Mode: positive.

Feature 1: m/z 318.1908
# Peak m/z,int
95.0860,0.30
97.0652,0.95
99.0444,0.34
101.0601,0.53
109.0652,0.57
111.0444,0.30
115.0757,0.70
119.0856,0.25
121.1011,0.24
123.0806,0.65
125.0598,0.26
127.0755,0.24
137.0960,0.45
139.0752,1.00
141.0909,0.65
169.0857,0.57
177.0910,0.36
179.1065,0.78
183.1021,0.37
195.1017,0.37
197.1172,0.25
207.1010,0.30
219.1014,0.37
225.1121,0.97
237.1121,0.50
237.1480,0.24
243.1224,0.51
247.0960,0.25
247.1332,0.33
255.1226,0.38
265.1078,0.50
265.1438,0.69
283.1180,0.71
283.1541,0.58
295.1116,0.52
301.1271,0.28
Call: Likely formula C15H24O6 ([M+NH4]+, ion C15H28NO6+). Retention 4.0 min.
Fragment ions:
95.0860: C7H11+
97.0652: C6H9O+
99.0444: C5H7O2+
101.0601: C5H9O2+
109.0652: C7H9O+
111.0444: C6H7O2+
115.0757: C6H11O2+
119.0856: C9H11+
125.0598: C7H9O2+
127.0755: C7H11O2+
137.0960: C9H13O+
139.0752: C8H11O2+
141.0909: C8H13O2+
169.0857: C9H13O3+
183.1021: C10H15O3+
197.1172: C11H17O3+
219.1014: C13H15O3+
225.1121: C12H17O4+
237.1121: C13H17O4+
243.1224: C12H19O5+
247.1332: C15H19O3+
255.1226: C13H19O5+
265.1438: C15H21O4+
283.1541: C15H23O5+

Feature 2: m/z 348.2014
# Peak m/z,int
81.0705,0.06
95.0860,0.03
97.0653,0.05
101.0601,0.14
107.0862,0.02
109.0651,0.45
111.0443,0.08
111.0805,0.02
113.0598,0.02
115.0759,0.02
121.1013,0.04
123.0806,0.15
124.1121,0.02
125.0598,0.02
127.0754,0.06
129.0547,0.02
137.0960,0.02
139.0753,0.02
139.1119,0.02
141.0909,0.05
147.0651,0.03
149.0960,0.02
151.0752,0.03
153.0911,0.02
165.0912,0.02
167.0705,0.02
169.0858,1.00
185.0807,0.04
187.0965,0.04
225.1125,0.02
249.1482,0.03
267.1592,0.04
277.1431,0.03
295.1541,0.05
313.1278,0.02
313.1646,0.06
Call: Likely formula C16H26O7 ([M+NH4]+, ion C16H30NO7+). Retention 4.0 min.
Fragment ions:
81.0705: C6H9+
97.0653: C6H9O+
101.0601: C5H9O2+
109.0651: C7H9O+
111.0443: C6H7O2+
127.0754: C7H11O2+
141.0909: C8H13O2+
169.0858: C9H13O3+
185.0807: C9H13O4+
295.1541: C16H23O5+
313.1646: C16H25O6+

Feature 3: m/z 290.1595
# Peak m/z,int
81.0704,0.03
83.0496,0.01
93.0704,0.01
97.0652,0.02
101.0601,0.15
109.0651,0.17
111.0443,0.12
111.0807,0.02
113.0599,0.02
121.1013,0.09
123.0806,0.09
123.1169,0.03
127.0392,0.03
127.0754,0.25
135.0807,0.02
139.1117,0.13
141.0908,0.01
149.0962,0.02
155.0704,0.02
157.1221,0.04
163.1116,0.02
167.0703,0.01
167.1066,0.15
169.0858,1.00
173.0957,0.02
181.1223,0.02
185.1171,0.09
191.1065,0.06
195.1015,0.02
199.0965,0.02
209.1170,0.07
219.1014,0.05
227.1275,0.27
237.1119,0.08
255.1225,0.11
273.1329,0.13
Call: Ion formula C13H24NO6+; adduct and structure open. Retention 4.0 min.
Fragment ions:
101.0601: C5H9O2+
109.0651: C7H9O+
111.0443: C6H7O2+
127.0754: C7H11O2+
139.1117: C9H15O+
157.1221: C9H17O2+
167.1066: C10H15O2+
169.0858: C9H13O3+
185.1171: C10H17O3+
191.1065: C12H15O2+
209.1170: C12H17O3+
219.1014: C13H15O3+
227.1275: C12H19O4+
237.1119: C13H17O4+
255.1225: C13H19O5+
273.1329: C13H21O6+

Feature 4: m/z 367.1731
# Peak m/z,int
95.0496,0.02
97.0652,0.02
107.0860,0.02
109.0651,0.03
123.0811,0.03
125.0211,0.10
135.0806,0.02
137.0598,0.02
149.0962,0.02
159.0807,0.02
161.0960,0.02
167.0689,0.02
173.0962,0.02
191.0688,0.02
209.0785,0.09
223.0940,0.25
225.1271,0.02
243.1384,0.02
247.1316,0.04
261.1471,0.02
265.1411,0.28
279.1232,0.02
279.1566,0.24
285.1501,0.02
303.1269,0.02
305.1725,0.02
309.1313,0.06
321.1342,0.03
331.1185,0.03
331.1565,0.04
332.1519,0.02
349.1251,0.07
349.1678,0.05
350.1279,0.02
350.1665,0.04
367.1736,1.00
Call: Likely formula C17H28O7 ([M+Na]+, ion C17H28NaO7+). Another ion of the same compound would help confirm this. Retention 4.1 min.
Fragment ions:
95.0496: C6H7O+
97.0652: C6H9O+
107.0860: C8H11+
109.0651: C7H9O+
125.0211: C4H6NaO3+
135.0806: C9H11O+
137.0598: C8H9O2+
149.0962: C10H13O+
159.0807: C11H11O+
161.0960: C11H13O+
167.0689: C7H12NaO3+
173.0962: C12H13O+
191.0688: C9H12NaO3+
209.0785: C9H14NaO4+
223.0940: C10H16NaO4+
225.1271: C16H17O+
243.1384: C16H19O2+
247.1316: C13H20NaO3+
261.1471: C14H22NaO3+
265.1411: C13H22NaO4+
279.1232: C15H19O5+
279.1566: C14H24NaO4+
305.1725: C16H26NaO4+
309.1313: C14H22NaO6+
367.1736: precursor

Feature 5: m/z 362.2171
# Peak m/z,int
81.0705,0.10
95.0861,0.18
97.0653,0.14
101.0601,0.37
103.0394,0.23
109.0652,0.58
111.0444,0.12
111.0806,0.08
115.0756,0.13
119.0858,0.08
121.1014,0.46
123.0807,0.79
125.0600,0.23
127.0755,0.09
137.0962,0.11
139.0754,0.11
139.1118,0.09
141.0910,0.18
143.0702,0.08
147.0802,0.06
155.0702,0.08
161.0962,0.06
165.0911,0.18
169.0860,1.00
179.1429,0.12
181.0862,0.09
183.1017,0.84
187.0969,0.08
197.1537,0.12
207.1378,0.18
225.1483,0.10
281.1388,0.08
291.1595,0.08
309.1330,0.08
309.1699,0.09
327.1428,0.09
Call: Likely formula C17H28O7 ([M+NH4]+, ion C17H32NO7+). Retention 4.1 min.
Fragment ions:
81.0705: C6H9+
95.0861: C7H11+
97.0653: C6H9O+
101.0601: C5H9O2+
103.0394: C4H7O3+
109.0652: C7H9O+
111.0444: C6H7O2+
111.0806: C7H11O+
115.0756: C6H11O2+
119.0858: C9H11+
125.0600: C7H9O2+
127.0755: C7H11O2+
137.0962: C9H13O+
139.0754: C8H11O2+
139.1118: C9H15O+
141.0910: C8H13O2+
143.0702: C7H11O3+
147.0802: C10H11O+
155.0702: C8H11O3+
161.0962: C11H13O+
165.0911: C10H13O2+
169.0860: C9H13O3+
179.1429: C12H19O+
181.0862: C10H13O3+
183.1017: C10H15O3+
187.0969: C9H15O4+
197.1537: C12H21O2+
225.1483: C13H21O3+
281.1388: C15H21O5+
291.1595: C17H23O4+
309.1699: C17H25O5+

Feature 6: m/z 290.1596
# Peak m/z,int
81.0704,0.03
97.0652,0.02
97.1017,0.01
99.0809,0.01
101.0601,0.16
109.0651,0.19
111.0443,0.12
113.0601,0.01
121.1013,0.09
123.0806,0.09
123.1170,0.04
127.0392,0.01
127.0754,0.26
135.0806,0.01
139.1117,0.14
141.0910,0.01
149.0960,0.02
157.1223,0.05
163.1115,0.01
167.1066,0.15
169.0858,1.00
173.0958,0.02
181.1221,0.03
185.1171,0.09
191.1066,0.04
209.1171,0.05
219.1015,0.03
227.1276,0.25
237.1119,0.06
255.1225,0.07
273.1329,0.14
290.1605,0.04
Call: Ion formula C13H24NO6+; adduct and structure open. Retention 4.1 min.
Fragment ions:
101.0601: C5H9O2+
109.0651: C7H9O+
111.0443: C6H7O2+
123.1170: C9H15+
127.0754: C7H11O2+
139.1117: C9H15O+
157.1223: C9H17O2+
167.1066: C10H15O2+
169.0858: C9H13O3+
185.1171: C10H17O3+
209.1171: C12H17O3+
227.1276: C12H19O4+
237.1119: C13H17O4+
255.1225: C13H19O5+
273.1329: C13H21O6+
290.1605: precursor

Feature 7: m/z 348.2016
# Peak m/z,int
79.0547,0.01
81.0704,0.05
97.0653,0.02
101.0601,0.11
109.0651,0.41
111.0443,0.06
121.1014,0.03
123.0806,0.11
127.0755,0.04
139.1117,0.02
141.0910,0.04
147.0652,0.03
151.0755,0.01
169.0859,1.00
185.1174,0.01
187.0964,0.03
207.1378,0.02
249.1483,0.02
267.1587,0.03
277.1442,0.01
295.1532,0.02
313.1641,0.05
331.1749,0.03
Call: Likely formula C16H26O7 ([M+NH4]+, ion C16H30NO7+). Retention 4.1 min.
Fragment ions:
81.0704: C6H9+
101.0601: C5H9O2+
109.0651: C7H9O+
111.0443: C6H7O2+
127.0755: C7H11O2+
141.0910: C8H13O2+
169.0859: C9H13O3+

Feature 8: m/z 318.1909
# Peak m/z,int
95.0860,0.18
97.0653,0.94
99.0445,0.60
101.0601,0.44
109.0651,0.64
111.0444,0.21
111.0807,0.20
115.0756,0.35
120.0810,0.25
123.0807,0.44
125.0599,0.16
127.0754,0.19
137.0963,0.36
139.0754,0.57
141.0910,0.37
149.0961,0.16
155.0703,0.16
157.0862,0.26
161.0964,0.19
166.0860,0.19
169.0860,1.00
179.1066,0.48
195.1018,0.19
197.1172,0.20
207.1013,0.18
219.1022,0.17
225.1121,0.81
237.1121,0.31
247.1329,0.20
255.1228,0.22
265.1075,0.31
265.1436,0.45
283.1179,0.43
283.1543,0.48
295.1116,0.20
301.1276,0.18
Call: Ion formula C15H28NO6+; adduct and structure open. Retention 4.1 min.
Fragment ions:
95.0860: C7H11+
97.0653: C6H9O+
99.0445: C5H7O2+
101.0601: C5H9O2+
109.0651: C7H9O+
111.0444: C6H7O2+
111.0807: C7H11O+
115.0756: C6H11O2+
125.0599: C7H9O2+
127.0754: C7H11O2+
137.0963: C9H13O+
139.0754: C8H11O2+
141.0910: C8H13O2+
149.0961: C10H13O+
155.0703: C8H11O3+
157.0862: C8H13O3+
161.0964: C11H13O+
166.0860: C9H12NO2+
169.0860: C9H13O3+
197.1172: C11H17O3+
207.1013: C12H15O3+
219.1022: C13H15O3+
225.1121: C12H17O4+
237.1121: C13H17O4+
247.1329: C15H19O3+
255.1228: C13H19O5+
265.1436: C15H21O4+
283.1543: C15H23O5+

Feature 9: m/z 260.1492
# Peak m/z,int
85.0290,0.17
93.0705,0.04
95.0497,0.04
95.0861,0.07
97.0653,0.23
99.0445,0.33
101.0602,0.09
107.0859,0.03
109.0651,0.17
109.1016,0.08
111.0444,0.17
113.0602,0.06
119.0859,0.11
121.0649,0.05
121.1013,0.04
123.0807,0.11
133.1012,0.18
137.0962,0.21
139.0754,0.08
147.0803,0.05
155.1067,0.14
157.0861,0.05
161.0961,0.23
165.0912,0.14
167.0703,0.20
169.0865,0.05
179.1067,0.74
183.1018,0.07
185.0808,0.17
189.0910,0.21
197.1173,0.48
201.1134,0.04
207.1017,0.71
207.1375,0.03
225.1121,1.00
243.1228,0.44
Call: Ion formula C12H22NO5+; adduct and structure open. Retention 4.1 min.
Fragment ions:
85.0290: C4H5O2+
93.0705: C7H9+
95.0861: C7H11+
97.0653: C6H9O+
99.0445: C5H7O2+
101.0602: C5H9O2+
109.0651: C7H9O+
109.1016: C8H13+
111.0444: C6H7O2+
113.0602: C6H9O2+
119.0859: C9H11+
121.0649: C8H9O+
133.1012: C10H13+
137.0962: C9H13O+
139.0754: C8H11O2+
147.0803: C10H11O+
155.1067: C9H15O2+
157.0861: C8H13O3+
161.0961: C11H13O+
165.0912: C10H13O2+
167.0703: C9H11O3+
169.0865: C9H13O3+
179.1067: C11H15O2+
183.1018: C10H15O3+
185.0808: C9H13O4+
189.0910: C12H13O2+
197.1173: C11H17O3+
201.1134: C10H17O4+
207.1017: C12H15O3+
225.1121: C12H17O4+
243.1228: C12H19O5+

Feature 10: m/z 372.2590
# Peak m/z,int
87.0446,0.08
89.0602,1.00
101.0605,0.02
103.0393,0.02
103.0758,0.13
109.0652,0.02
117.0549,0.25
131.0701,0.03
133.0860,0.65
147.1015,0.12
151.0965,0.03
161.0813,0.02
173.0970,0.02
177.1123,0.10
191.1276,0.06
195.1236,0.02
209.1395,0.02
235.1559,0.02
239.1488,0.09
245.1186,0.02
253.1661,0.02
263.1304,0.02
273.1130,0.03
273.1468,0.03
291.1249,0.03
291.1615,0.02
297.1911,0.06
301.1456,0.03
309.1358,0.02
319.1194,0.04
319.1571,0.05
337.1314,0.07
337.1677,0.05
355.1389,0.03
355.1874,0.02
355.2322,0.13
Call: Likely formula C16H34O8 ([M+NH4]+, ion C16H38NO8+). Retention 4.2 min.
Fragment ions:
87.0446: C4H7O2+
89.0602: C4H9O2+
103.0758: C5H11O2+
117.0549: C5H9O3+
133.0860: C6H13O3+
147.1015: C7H15O3+
177.1123: C8H17O4+
191.1276: C9H19O4+
239.1488: C10H23O6+
297.1911: C13H29O7+

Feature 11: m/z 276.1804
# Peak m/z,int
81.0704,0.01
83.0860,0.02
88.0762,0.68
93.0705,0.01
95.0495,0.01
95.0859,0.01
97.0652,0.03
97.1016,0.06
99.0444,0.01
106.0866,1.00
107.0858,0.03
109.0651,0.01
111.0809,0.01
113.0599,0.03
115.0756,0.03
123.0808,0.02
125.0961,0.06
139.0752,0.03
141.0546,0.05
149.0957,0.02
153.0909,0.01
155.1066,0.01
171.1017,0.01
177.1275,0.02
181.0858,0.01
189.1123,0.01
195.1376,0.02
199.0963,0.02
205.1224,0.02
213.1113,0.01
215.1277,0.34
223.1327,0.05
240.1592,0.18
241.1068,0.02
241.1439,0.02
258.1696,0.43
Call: Likely formula C13H25NO5 ([M+H]+, ion C13H26NO5+). Retention 4.2 min.
Possible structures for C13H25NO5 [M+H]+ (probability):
O=C(O)CCCCCCCC(=O)OCCNCCO (in silico), p=19%
O=C(O)CCCCCCCC(=O)N(CCO)CCO (in silico), p=5%
something else, p=76%
Fragment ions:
88.0762: C4H10NO+
97.1016: C7H13+
106.0866: C4H12NO2+
125.0961: C8H13O+
141.0546: C7H9O3+
215.1277: C11H19O4+
223.1327: C13H19O3+
240.1592: C13H22NO3+
258.1696: C13H24NO4+

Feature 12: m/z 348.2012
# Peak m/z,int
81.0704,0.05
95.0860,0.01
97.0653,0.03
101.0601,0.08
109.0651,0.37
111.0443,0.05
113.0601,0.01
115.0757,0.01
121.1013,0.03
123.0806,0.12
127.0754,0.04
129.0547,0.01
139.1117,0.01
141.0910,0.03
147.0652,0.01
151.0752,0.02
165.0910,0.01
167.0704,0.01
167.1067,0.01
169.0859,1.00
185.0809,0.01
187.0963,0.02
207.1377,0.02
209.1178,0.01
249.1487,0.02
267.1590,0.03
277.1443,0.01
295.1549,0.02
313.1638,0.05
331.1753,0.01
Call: Likely formula C16H26O7 ([M+NH4]+, ion C16H30NO7+). Retention 4.2 min.
Fragment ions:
81.0704: C6H9+
101.0601: C5H9O2+
109.0651: C7H9O+
111.0443: C6H7O2+
169.0859: C9H13O3+

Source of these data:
Source given for the study: environmental samples
Instrument: Q Exactive
Preparation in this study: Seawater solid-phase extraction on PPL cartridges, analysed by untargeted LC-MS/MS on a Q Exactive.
Extract: PPL solid-phase extraction
Material: coastal sea water DOM
Project: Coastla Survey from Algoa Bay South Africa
